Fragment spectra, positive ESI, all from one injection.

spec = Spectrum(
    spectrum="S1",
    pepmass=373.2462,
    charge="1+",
    msms=[(373.247,70.0,"precursor"),(371.217,17.3),(357.228,12.0),(356.223,20.6),(355.234,26.7,"C17H31N4O4+ (H2O lost)"),(288.202,11.2),(272.177,11.5,"C16H22N3O+ (CH11NO4 lost)"),(245.181,15.0),(244.169,20.2),(243.136,36.7,"C11H19N2O4+ (C6H14N2O lost)"),(242.151,56.0,"C11H20N3O3+ (C6H13NO2 lost)"),(239.177,13.9,"C13H23N2O2+ (C4H10N2O3 lost)"),(227.137,14.2,"C6H19N4O5+ (C11H14 lost)"),(225.128,22.1),(215.141,36.0,"C10H19N2O3+ (C7H14N2O2 lost)"),(214.158,20.6),(203.142,24.3),(198.135,9.7),(197.130,65.7,"C10H17N2O2+ (C7H16N2O3 lost)"),(196.146,22.7,"C10H18N3O+ (C7H15NO4 lost)"),(185.130,15.1,"C9H17N2O2+ (C8H16N2O3 lost)"),(175.123,9.9,"C11H15N2+ (C6H18N2O5 lost)"),(173.128,9.4),(159.094,35.1),(157.135,19.0,"C8H17N2O+"),(143.120,30.5,"C7H15N2O+"),(141.067,14.4,"C6H9N2O2+"),(136.076,26.7,"C8H10NO+"),(132.102,99.2,"C6H14NO2+"),(129.104,10.4),(129.065,17.4,"C5H9N2O2+"),(120.082,24.8,"C8H10N+"),(116.071,31.0,"C5H10NO2+"),(102.055,15.5,"C4H8NO2+"),(87.101,11.5),(86.097,100.0,"C5H12N+")]
)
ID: Ion C17H33N4O5+, likely [M+H]+ of C17H32N4O5; structure open. Confidence 0.96. Retention time: 158 s.

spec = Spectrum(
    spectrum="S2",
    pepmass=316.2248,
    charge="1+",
    msms=[(316.220,18.3),(314.203,4.3),(313.192,4.3),(298.181,4.9),(296.148,4.9),(280.052,5.8),(259.290,5.2),(255.175,5.6),(255.146,8.0),(254.829,4.7),(245.185,7.0),(227.143,5.8),(201.119,3.7),(199.181,8.6,"C11H23N2O+ (C4H7NO3 lost)"),(186.134,19.7),(185.166,6.8,"C10H21N2O+ (C5H9NO3 lost)"),(185.129,76.5,"C9H17N2O2+ (C6H13NO2 lost)"),(183.147,3.8),(175.120,3.9),(171.077,3.6),(170.137,4.9),(159.091,5.2,"C10H11N2+ (C5H19NO4 lost)"),(157.135,100.0,"C8H17N2O+ (C7H13NO3 lost)"),(138.095,3.8),(136.075,8.2),(132.106,7.8),(129.105,18.2),(120.079,9.6),(120.038,3.9),(118.086,4.4,"C5H12NO2+ (C10H18N2O2 lost)"),(116.074,7.5),(87.102,3.6),(86.097,71.0,"C5H12N+"),(85.040,3.6),(84.078,9.4),(81.071,5.9,"C6H9+")]
)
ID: Ion C15H30N3O4+, likely [M+H]+ of C15H29N3O4; structure open. Confidence 0.95. Retention time: 155 s.

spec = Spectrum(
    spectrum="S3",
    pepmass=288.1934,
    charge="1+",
    msms=[(288.191,30.2,"precursor"),(286.686,3.2),(286.179,3.5),(271.183,3.7),(270.186,3.3),(253.125,3.6),(244.169,5.8),(221.096,3.3),(215.142,3.4),(193.098,4.5,"C10H13N2O2+ (C3H13NO2 lost)"),(172.121,6.6),(171.114,66.1,"C8H15N2O2+ (C5H11NO2 lost)"),(158.102,6.1),(157.098,31.1,"C7H13N2O2+ (C6H13NO2 lost)"),(144.125,7.9),(143.119,100.0,"C7H15N2O+ (C6H11NO3 lost)"),(132.103,7.6,"C6H14NO2+ (C7H12N2O2 lost)"),(130.108,4.1),(130.066,4.4,"C9H8N+ (C4H18N2O4 lost)"),(129.103,48.3,"C6H13N2O+ (C7H13NO3 lost)"),(120.082,8.8,"C8H10N+ (C5H16N2O4 lost)"),(118.088,15.7,"C5H12NO2+ (C8H14N2O2 lost)"),(116.071,32.4,"C5H10NO2+ (C8H16N2O2 lost)"),(110.070,5.0),(87.100,3.9),(86.096,31.2,"C5H12N+")]
)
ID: Ion C13H26N3O4+, likely [M+H]+ of C13H25N3O4; structure open. Confidence 0.97. Retention time: 130 s.
Ranked candidates for C13H25N3O4 [M+H]+: Gly-Ile-Val, CCC(C)C(NC(=O)CN)C(=O)NC(C(=O)O)C(C)C 0.17; Gly-Leu-Val, CC(C)CC(NC(=O)CN)C(=O)NC(C(=O)O)C(C)C 0.09; Gly-Val-Ile, CCC(C)C(NC(=O)C(NC(=O)CN)C(C)C)C(=O)O 0.03; other 0.71

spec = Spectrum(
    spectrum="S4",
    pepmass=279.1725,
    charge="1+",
    msms=[(279.173,62.1,"precursor"),(233.165,8.7,"C14H21N2O+ (CH2O2 lost)"),(204.137,3.5),(171.113,4.1),(159.093,4.3,"C10H11N2+ (C5H12O3 lost)"),(143.120,12.4),(132.103,7.3,"C6H14NO2+ (C9H9NO lost)"),(121.085,10.9),(120.082,100.0,"C8H10N+ (C7H13NO3 lost)"),(86.096,8.7,"C5H12N+ (C10H11NO3 lost)")]
)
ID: [M+H]+, C15H22N2O3, CC(C)CC(NC(=O)C(N)Cc1ccccc1)C(=O)O, H-Phe-Leu-OH [level 2] Ambiguous: Phenylalanylisoleucine (CCC(C)C(NC(=O)C(N)Cc1ccccc1)C(=O)O) fits too. (Carboxylic acids and derivatives). Retention time: 148 s.

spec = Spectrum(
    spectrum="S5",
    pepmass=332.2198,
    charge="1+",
    msms=[(332.218,20.3,"precursor"),(246.190,3.4),(245.190,6.1),(219.137,5.2),(202.128,7.8),(201.126,66.6,"C9H17N2O3+ (C6H13NO2 lost)"),(185.176,3.3),(183.116,3.1),(177.102,3.2),(174.134,13.0),(173.131,100.0,"C8H17N2O2+ (C7H13NO3 lost)"),(172.134,4.7,"C9H18NO2+ (C6H12N2O3 lost)"),(170.063,3.1),(169.098,4.2,"C8H13N2O2+ (C7H17NO3 lost)"),(136.077,4.3,"C8H10NO+ (C7H20N2O4 lost)"),(132.103,14.3,"C6H14NO2+"),(120.080,8.1,"C8H10N+"),(116.072,4.5,"C5H10NO2+"),(87.101,3.8),(86.096,37.4,"C5H12N+")]
)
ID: Ion C15H30N3O5+, likely [M+H]+ of C15H29N3O5; structure open. Likely class: Carboxylic acids and derivatives. Confidence 0.98. Retention time: 158 s.
Ranked candidates for C15H29N3O5 [M+H]+: Ser-Leu-Leu, CC(C)CC(NC(=O)C(CC(C)C)NC(=O)C(N)CO)C(=O)O 0.23; Ser-Leu-Ile, CCC(C)C(NC(=O)C(CC(C)C)NC(=O)C(N)CO)C(=O)O 0.09; Ser-Ile-Leu, CCC(C)C(NC(=O)C(N)CO)C(=O)NC(CC(C)C)C(=O)O 0.07; Ser-Ile-Ile, CCC(C)C(NC(=O)C(NC(=O)C(N)CO)C(C)CC)C(=O)O 0.05; other 0.56

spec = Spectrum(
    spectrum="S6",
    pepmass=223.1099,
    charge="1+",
    msms=[(223.111,55.2,"precursor"),(218.149,4.2),(210.129,3.2),(197.104,3.8),(187.080,3.0),(178.106,5.7),(177.104,41.1,"C10H13N2O+ (CH2O2 lost)"),(175.120,7.4),(175.088,5.7,"C10H11N2O+ (CH4O2 lost)"),(173.134,5.3),(167.090,5.1),(166.088,88.2,"C9H12NO2+ (C2H3NO lost)"),(159.116,4.4),(149.062,4.0,"C9H9O2+ (C2H6N2O lost)"),(147.112,5.2),(143.119,4.3),(130.086,4.3,"C6H12NO2+ (C5H3NO lost)"),(129.105,20.5),(121.084,6.9),(120.081,100.0,"C8H10N+ (C3H5NO3 lost)"),(110.072,4.4),(104.053,8.0),(88.041,3.1),(86.094,10.2),(84.073,4.0)]
)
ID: [M+H]+ of C11H14N2O3: Glycyl-phenylalanine, NCC(=O)NC(Cc1ccccc1)C(=O)O, or an isomer much like it. Likely class: Carboxylic acids and derivatives. Confidence 0.94. Retention time: 110 s.
Ranked candidates for C11H14N2O3 [M+H]+: Glycyl-phenylalanine, NCC(=O)NC(Cc1ccccc1)C(=O)O 0.94; other 0.06

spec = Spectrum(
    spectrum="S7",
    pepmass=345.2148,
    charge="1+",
    msms=[(345.216,70.8,"precursor"),(343.707,13.7),(343.179,14.0),(335.169,10.2),(328.220,12.7),(328.187,25.5,"C15H26N3O5+ (NH3 lost)"),(327.104,13.2),(311.162,10.6),(280.167,9.9,"C14H22N3O3+ (CH7NO2 lost)"),(244.165,20.8,"C11H22N3O3+ (C4H7NO2 lost)"),(231.171,18.2,"C11H23N2O3+ (C4H6N2O2 lost)"),(229.125,12.9),(228.135,78.9,"C10H18N3O3+ (C5H11NO2 lost)"),(227.178,70.9,"C12H23N2O2+ (C3H6N2O3 lost)"),(215.141,41.9,"C10H19N2O3+ (C5H10N2O2 lost)"),(215.104,15.8,"C9H15N2O4+ (C6H14N2O lost)"),(214.120,75.9,"C9H16N3O3+ (C6H13NO2 lost)"),(213.162,11.2,"C11H21N2O2+ (C4H8N2O3 lost)"),(203.084,11.7),(201.125,40.8,"C9H17N2O3+ (C6H12N2O2 lost)"),(201.098,11.2,"C7H13N4O3+ (C8H16O2 lost)"),(200.143,65.7,"C14H18N+ (CH11N3O5 lost)"),(199.182,23.6,"C11H23N2O+ (C4H6N2O4 lost)"),(186.125,70.1,"C8H16N3O2+ (C7H13NO3 lost)"),(183.119,11.4),(169.097,12.3,"C8H13N2O2+ (C7H16N2O3 lost)"),(147.113,10.0,"C6H15N2O2+ (C9H14N2O3 lost)"),(141.104,16.2,"C7H13N2O+"),(136.080,17.2),(129.102,19.2,"C6H13N2O+"),(120.082,26.1,"C8H10N+"),(118.087,11.5,"C5H12NO2+"),(116.071,22.1,"C5H10NO2+"),(102.056,15.6,"C4H8NO2+"),(86.096,100.0,"C5H12N+"),(84.079,12.2)]
)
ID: Ion C15H29N4O5+, likely [M+H]+ of C15H28N4O5; structure open. Confidence 0.96. Retention time: 133 s.

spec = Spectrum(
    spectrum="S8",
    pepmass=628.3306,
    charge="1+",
    msms=[(628.330,90.5,"precursor"),(626.350,3.9),(626.313,4.6),(625.285,3.3),(497.231,3.7),(417.229,3.5),(416.223,15.7),(415.220,100.0),(397.206,4.8),(318.170,3.7),(302.138,6.2),(284.127,27.2),(261.148,5.2),(256.131,3.2),(243.137,10.1),(214.121,6.0),(197.131,6.9,"C10H17N2O2+"),(187.074,5.1),(186.125,11.5,"C8H16N3O2+"),(169.098,3.4),(155.084,15.4,"C7H11N2O2+"),(141.102,3.1),(127.086,4.9),(86.096,3.0)]
)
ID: Ion C27H46N7O10+, likely [M+H]+ of C27H45N7O10; structure open. Confidence 0.98. Retention time: 148 s.
Ranked candidates for C27H45N7O10 [M+H]+: CCC(C)C(NC(=O)C(CCC(=O)O)NC(=O)CNC(=O)C1CCCN1C(=O)C(NC(=O)C(N)CC(N)=O)C(C)C)C(=O)O (in silico) 0.08; CC(C)CC(NC(=O)C(CCC(=O)O)NC(=O)CNC(=O)C1CCCN1C(=O)C(NC(=O)C(N)CC(N)=O)C(C)C)C(=O)O (in silico) 0.03; other 0.89

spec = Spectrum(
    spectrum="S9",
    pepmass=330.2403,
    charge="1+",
    msms=[(330.238,46.1,"precursor"),(328.223,76.9),(328.173,11.3),(311.198,28.1),(272.181,7.6),(231.173,18.2,"C11H23N2O3+ (C5H9NO lost)"),(230.163,9.2),(229.158,56.3,"C11H21N2O3+ (C5H11NO lost)"),(217.155,14.7,"C10H21N2O3+ (C6H11NO lost)"),(214.163,14.3),(214.125,10.9),(213.161,100.0,"C11H21N2O2+ (C5H11NO2 lost)"),(213.130,10.6),(201.125,71.6,"C9H17N2O3+ (C7H15NO lost)"),(200.150,23.2),(199.183,9.8,"C11H23N2O+ (C5H9NO3 lost)"),(199.146,82.9,"C10H19N2O2+ (C6H13NO2 lost)"),(185.168,48.7),(182.118,10.0,"C10H16NO2+ (C6H16N2O2 lost)"),(173.131,83.3),(171.151,87.0,"C9H19N2O+ (C7H13NO3 lost)"),(159.097,8.0),(157.080,11.4),(145.063,8.4),(136.075,8.7),(132.103,14.0,"C6H14NO2+ (C10H18N2O2 lost)"),(129.103,11.7,"C6H13N2O+"),(120.083,16.2,"C8H10N+"),(118.088,8.1,"C5H12NO2+"),(116.072,19.6,"C5H10NO2+"),(115.041,7.7,"C5H7O3+"),(110.073,10.6),(106.050,8.8,"C3H8NO3+"),(87.099,13.6),(86.096,70.8,"C5H12N+"),(84.044,10.4,"C4H6NO+")]
)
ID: Ion C16H32N3O4+, likely [M+H]+ of C16H31N3O4; structure open. Confidence 0.97. Retention time: 153 s.

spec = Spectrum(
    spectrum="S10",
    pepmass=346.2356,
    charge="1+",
    msms=[(346.233,28.1,"precursor"),(344.254,46.5),(344.163,7.1),(343.876,5.5),(334.112,4.0),(331.132,4.4),(329.123,5.8),(326.244,4.1),(285.164,4.1),(245.190,13.6),(234.125,7.4),(233.151,15.6,"C10H21N2O4+ (C6H11NO lost)"),(231.173,23.8,"C11H23N2O3+ (C5H9NO2 lost)"),(228.182,16.8),(227.176,52.5,"C12H23N2O2+ (C4H9NO3 lost)"),(219.149,4.5,"C13H19N2O+ (C3H13NO4 lost)"),(216.144,9.9),(215.140,55.0,"C10H19N2O3+ (C6H13NO2 lost)"),(214.165,9.2),(213.162,46.8,"C11H21N2O2+ (C5H11NO3 lost)"),(213.128,5.0,"C15H17O+ (CH15N3O4 lost)"),(201.106,4.4),(200.187,9.2),(199.183,47.5,"C11H23N2O+ (C5H9NO4 lost)"),(187.146,25.7,"C9H19N2O2+ (C7H13NO3 lost)"),(186.173,4.7),(185.167,38.5,"C10H21N2O+ (C6H11NO4 lost)"),(160.133,5.4,"C8H18NO2+ (C8H14N2O3 lost)"),(152.110,5.3),(136.080,4.1),(132.103,10.2,"C6H14NO2+"),(120.082,5.5,"C8H10N+"),(116.070,4.7,"C5H10NO2+"),(110.072,7.6,"C5H8N3+"),(87.098,8.7),(86.096,100.0,"C5H12N+")]
)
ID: Ion C16H32N3O5+, likely [M+H]+ of C16H31N3O5; structure open. Confidence 0.95. Retention time: 164 s.

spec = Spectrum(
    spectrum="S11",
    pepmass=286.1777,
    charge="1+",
    msms=[(286.179,100.0,"precursor"),(284.205,7.9),(277.691,9.0),(268.169,12.6,"C13H22N3O3+ (H2O lost)"),(260.195,8.0),(254.173,8.9),(244.168,9.9,"C11H22N3O3+ (C2H2O lost)"),(229.156,22.0,"C11H21N2O3+ (C2H3NO lost)"),(215.144,7.6),(205.103,10.7),(199.182,6.9,"C11H23N2O+ (C2HNO3 lost)"),(186.125,8.0,"C8H16N3O2+ (C5H8O2 lost)"),(177.104,49.2,"C10H13N2O+ (C3H11NO3 lost)"),(175.119,8.9),(173.134,9.4),(173.095,8.9),(171.116,7.6),(158.114,6.9),(157.135,11.2,"C8H17N2O+ (C5H7NO3 lost)"),(157.095,9.0),(156.076,14.5),(155.082,23.0,"C7H11N2O2+ (C6H13NO2 lost)"),(147.114,25.1,"C6H15N2O2+ (C7H9NO2 lost)"),(143.118,13.6,"C7H15N2O+ (C6H9NO3 lost)"),(139.086,7.3,"C7H11N2O+ (C6H13NO3 lost)"),(136.078,21.3),(130.091,13.1),(129.103,39.4,"C6H13N2O+ (C7H11NO3 lost)"),(128.070,8.0),(127.086,51.6,"C6H11N2O+ (C7H13NO3 lost)"),(120.082,56.5,"C8H10N+ (C5H14N2O4 lost)"),(116.071,61.5,"C5H10NO2+ (C8H14N2O2 lost)"),(110.071,7.0,"C5H8N3+ (C8H16O4 lost)"),(87.101,12.7),(86.097,96.9,"C5H12N+"),(84.081,21.5,"C5H10N+")]
)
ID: Ion C13H24N3O4+, likely [M+H]+ of C13H23N3O4; structure open. Confidence 0.97. Retention time: 125 s.

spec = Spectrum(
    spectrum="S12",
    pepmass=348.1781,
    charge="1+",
    msms=[(348.177,54.6,"precursor"),(346.201,28.8),(337.158,10.0),(330.173,20.9),(329.180,15.6),(328.194,6.7),(247.133,9.2),(243.131,7.7),(229.119,17.2,"C10H17N2O4+ (C4H9NO3 lost)"),(219.135,7.2,"C9H19N2O4+ (C5H7NO3 lost)"),(218.086,10.6),(217.083,100.0,"C8H13N2O5+ (C6H13NO2 lost)"),(216.102,16.4,"C13H14NO2+ (CH12N2O5 lost)"),(212.114,7.0,"C7H18NO6+ (C7H8N2O lost)"),(202.124,6.7,"C13H16NO+ (CH10N2O6 lost)"),(201.128,7.9),(197.131,9.3,"C10H17N2O2+ (C4H9NO5 lost)"),(189.128,7.2,"C13H17O+ (CH9N3O6 lost)"),(189.089,55.7,"C7H13N2O4+ (C7H13NO3 lost)"),(184.119,7.0),(183.115,17.1),(171.080,20.8),(166.088,6.4,"C9H12NO2+ (C5H14N2O5 lost)"),(147.114,9.5,"C6H15N2O2+"),(144.066,10.9,"C6H10NO3+"),(136.077,13.3,"C8H10NO+"),(132.102,26.0,"C6H14NO2+"),(130.088,7.6,"C6H12NO2+"),(126.055,21.7,"C6H8NO2+"),(120.080,10.2),(118.087,17.8,"C5H12NO2+"),(116.072,19.4,"C5H10NO2+"),(110.071,10.7,"C5H8N3+"),(102.054,8.1,"C4H8NO2+"),(86.096,44.5,"C5H12N+"),(84.044,6.4,"C4H6NO+")]
)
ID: Ion C14H26N3O7+, likely [M+H]+ of C14H25N3O7; structure open. Confidence 0.97. Retention time: 114 s.

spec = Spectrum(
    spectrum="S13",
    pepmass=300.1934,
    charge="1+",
    msms=[(300.194,87.0,"precursor"),(283.179,3.6),(272.171,8.4),(269.164,3.9),(250.152,11.8),(249.158,3.8),(229.154,11.7,"C11H21N2O3+ (C3H5NO lost)"),(229.115,6.2),(213.161,33.3,"C11H21N2O2+ (C3H5NO2 lost)"),(212.140,4.3,"C10H18N3O2+ (C4H8O2 lost)"),(211.146,7.3,"C11H19N2O2+ (C3H7NO2 lost)"),(211.110,5.8,"C10H15N2O3+ (C4H11NO lost)"),(207.126,5.1),(203.115,3.8),(199.180,5.2,"C11H23N2O+ (C3H3NO3 lost)"),(188.113,8.0),(187.109,100.0,"C8H15N2O3+ (C6H11NO lost)"),(185.165,17.9,"C10H21N2O+ (C4H5NO3 lost)"),(183.146,6.5),(175.124,8.9,"C11H15N2+ (C3H11NO4 lost)"),(171.115,4.4,"C8H15N2O2+ (C6H11NO2 lost)"),(169.098,5.2,"C8H13N2O2+ (C6H13NO2 lost)"),(156.075,4.1),(155.120,4.1,"C8H15N2O+ (C6H11NO3 lost)"),(150.061,3.9),(147.109,5.5),(141.105,8.2),(140.070,4.5,"C7H10NO2+ (C7H16N2O2 lost)"),(136.062,13.6,"C4H10NO4+ (C10H16N2 lost)"),(132.102,8.1,"C6H14NO2+ (C8H12N2O2 lost)"),(130.086,5.5,"C6H12NO2+ (C8H14N2O2 lost)"),(129.103,13.3,"C6H13N2O+ (C8H13NO3 lost)"),(120.068,4.5),(116.072,7.2,"C5H10NO2+ (C9H16N2O2 lost)"),(86.096,55.3,"C5H12N+"),(84.081,9.7,"C5H10N+")]
)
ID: Ion C14H26N3O4+, likely [M+H]+ of C14H25N3O4; structure open. Confidence 0.92. Retention time: 116 s.
Ranked candidates for C14H25N3O4 [M+H]+: Ile-Pro-Ala, CCC(C)C(N)C(=O)N1CCCC1C(=O)NC(C)C(=O)O 0.14; Leu-Pro-Ala, CC(C)CC(N)C(=O)N1CCCC1C(=O)NC(C)C(=O)O 0.10; other 0.76

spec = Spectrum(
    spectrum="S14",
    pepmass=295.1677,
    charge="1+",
    msms=[(295.168,60.1,"precursor"),(278.144,6.6),(278.101,5.9),(249.161,6.8,"C14H21N2O2+ (CH2O2 lost)"),(232.100,6.0),(208.065,4.3),(187.147,3.1),(186.091,3.6),(167.091,6.3),(166.088,48.8,"C9H12NO2+ (C6H11NO2 lost)"),(137.081,7.0),(136.077,100.0,"C8H10NO+ (C7H13NO3 lost)"),(130.051,5.8),(129.105,4.2),(121.085,6.0),(121.067,3.6),(120.082,38.5,"C8H10N+ (C7H13NO4 lost)"),(119.050,3.8,"C8H7O+ (C7H16N2O3 lost)"),(86.097,15.9,"C5H12N+"),(84.043,6.3)]
)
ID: Formula C15H22N2O4, ion [M+H]+. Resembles H-Tyr-Leu-OH (CC(C)CC(NC(=O)C(N)Cc1ccc(O)cc1)C(=O)O) but not peak for peak; possibly an isomer. (Organic acids and derivatives / Carboxylic acids and derivatives). Retention time: 124 s.

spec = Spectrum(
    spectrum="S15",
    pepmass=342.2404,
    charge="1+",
    msms=[(342.240,66.5,"precursor"),(340.220,3.5),(333.698,3.2),(231.171,4.5,"C11H23N2O3+ (C6H9NO lost)"),(230.158,14.0),(229.156,100.0,"C11H21N2O3+ (C6H11NO lost)"),(228.182,4.4),(227.179,15.1),(215.099,3.4),(211.147,8.6),(207.126,4.3),(201.124,4.0,"C9H17N2O3+ (C8H15NO lost)"),(199.179,15.0),(199.112,3.8),(197.126,3.7),(187.113,3.0),(185.166,3.1),(183.150,8.4,"C10H19N2O+ (C7H13NO3 lost)"),(136.079,5.1),(132.101,5.3),(130.087,3.9),(126.055,3.3),(120.082,18.0,"C8H10N+"),(116.072,10.1,"C5H10NO2+"),(98.096,3.3),(87.101,4.4),(86.096,18.2,"C5H12N+"),(84.079,14.8),(84.050,3.8)]
)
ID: [M+H]+ of C17H31N3O4: diprotin A, CCC(C)C(N)C(=O)N1CCCC1C(=O)NC(C(=O)O)C(C)CC, or an isomer much like it. Likely class: Carboxylic acids and derivatives. Confidence 0.91. Retention time: 158 s.
Ranked candidates for C17H31N3O4 [M+H]+: diprotin A, CCC(C)C(N)C(=O)N1CCCC1C(=O)NC(C(=O)O)C(C)CC 0.32; Leu-Pro-Ile, CCC(C)C(NC(=O)C1CCCN1C(=O)C(N)CC(C)C)C(=O)O 0.06; Ile-Pro-Leu, CCC(C)C(N)C(=O)N1CCCC1C(=O)NC(CC(C)C)C(=O)O 0.04; Leu-Pro-Leu, CC(C)CC(N)C(=O)N1CCCC1C(=O)NC(CC(C)C)C(=O)O 0.03; other 0.55

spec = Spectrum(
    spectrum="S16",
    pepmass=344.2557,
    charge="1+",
    msms=[(344.256,42.8,"precursor"),(342.677,3.9),(342.241,57.0),(342.191,5.6),(342.175,4.4),(335.192,3.8),(328.128,3.3),(300.129,3.0),(289.178,5.7),(279.137,3.7),(245.188,8.7,"C12H25N2O3+ (C5H9NO lost)"),(244.169,4.0,"C16H22NO+ (CH12N2O3 lost)"),(232.178,3.0),(231.174,7.8),(230.160,3.5),(230.131,3.4),(229.157,22.9,"C11H21N2O3+ (C6H13NO lost)"),(227.175,6.6,"C12H23N2O2+ (C5H11NO2 lost)"),(227.144,5.3),(215.141,4.2,"C10H19N2O3+ (C7H15NO lost)"),(214.166,9.6),(213.161,100.0,"C11H21N2O2+ (C6H13NO2 lost)"),(211.144,16.0,"C11H19N2O2+ (C6H15NO2 lost)"),(199.181,9.0,"C11H23N2O+ (C6H11NO3 lost)"),(186.169,8.1),(185.166,65.6,"C10H21N2O+ (C7H13NO3 lost)"),(183.150,11.8,"C10H19N2O+ (C7H15NO3 lost)"),(156.080,4.6),(146.065,3.3),(138.056,4.9,"C7H8NO2+"),(132.105,8.7),(120.080,3.4),(118.086,4.0,"C5H12NO2+"),(116.072,10.7,"C5H10NO2+"),(110.072,3.3),(86.096,96.3,"C5H12N+")]
)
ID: Ion C17H34N3O4+, likely [M+H]+ of C17H33N3O4; structure open. Confidence 0.98. Retention time: 171 s.

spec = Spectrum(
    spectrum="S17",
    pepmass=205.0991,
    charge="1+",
    msms=[(205.100,25.9,"precursor"),(189.075,7.2),(188.072,100.0,"C11H10NO2+ (NH3 lost)"),(170.063,4.4),(159.093,7.3,"C10H11N2+ (CH2O2 lost)"),(146.061,33.9,"C9H8NO+ (C2H5NO lost)"),(144.082,10.5,"C10H10N+ (CH3NO2 lost)"),(143.073,4.6),(142.068,3.3),(132.083,6.6,"C9H10N+ (C2H3NO2 lost)"),(118.066,7.8,"C8H8N+ (C3H5NO2 lost)")]
)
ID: Putatively Tryptophan (C11H12N2O2, [M+H]+): NC(Cc1c[nH]c2ccccc12)C(=O)O The isomer O=C(O)CNCc1c[nH]c2ccccc12 fits about as well. (Indoles and derivatives). Retention time: 105 s.

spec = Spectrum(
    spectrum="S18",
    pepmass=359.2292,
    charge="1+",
    msms=[(359.229,54.9,"precursor"),(357.215,10.0),(342.202,29.7,"C16H28N3O5+ (NH3 lost)"),(341.219,32.2,"C16H29N4O4+ (H2O lost)"),(246.141,17.0),(245.132,27.0,"C14H17N2O2+ (C2H14N2O3 lost)"),(243.137,28.3,"C11H19N2O4+ (C5H12N2O lost)"),(242.153,54.2),(229.120,30.2,"C10H17N2O4+ (C6H14N2O lost)"),(228.136,20.5,"C10H18N3O3+ (C6H13NO2 lost)"),(225.126,18.5),(217.136,10.4,"C13H17N2O+ (C3H14N2O4 lost)"),(215.140,20.2,"C10H19N2O3+ (C6H12N2O2 lost)"),(214.159,15.7,"C15H20N+ (CH11N3O5 lost)"),(211.109,11.0,"C10H15N2O3+ (C6H16N2O2 lost)"),(202.129,14.2),(201.125,57.9,"C9H17N2O3+ (C7H14N2O2 lost)"),(200.130,10.8,"C10H18NO3+ (C6H13N3O2 lost)"),(197.131,23.9,"C10H17N2O2+ (C6H14N2O3 lost)"),(196.149,14.5),(183.114,19.4,"C9H15N2O2+ (C7H16N2O3 lost)"),(143.117,14.4,"C7H15N2O+"),(136.075,11.2,"C8H10NO+"),(132.103,23.3,"C6H14NO2+"),(131.118,18.6,"C6H15N2O+"),(129.102,19.6,"C6H13N2O+"),(129.068,17.6,"C5H9N2O2+"),(120.081,28.1,"C8H10N+"),(118.087,48.8,"C5H12NO2+"),(116.073,25.5),(110.072,15.3,"C5H8N3+"),(102.055,13.1,"C4H8NO2+"),(87.100,10.0),(86.096,100.0,"C5H12N+"),(84.081,13.5,"C5H10N+"),(84.044,19.7,"C4H6NO+")]
)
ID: Ion C16H31N4O5+, likely [M+H]+ of C16H30N4O5; structure open. Confidence 0.79. Retention time: 135 s.

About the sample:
Species: Mus musculus
Mass spectrometer: maXis
Treatment: high-fat diet
Strain: C57Bl/6
Time: 11 months
Extract: ethanol-water (9:1)
Health: obese, CD8KO
Method: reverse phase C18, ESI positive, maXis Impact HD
Material: feces
Genotype: Cd8a knockout
Antibiotics: none
Data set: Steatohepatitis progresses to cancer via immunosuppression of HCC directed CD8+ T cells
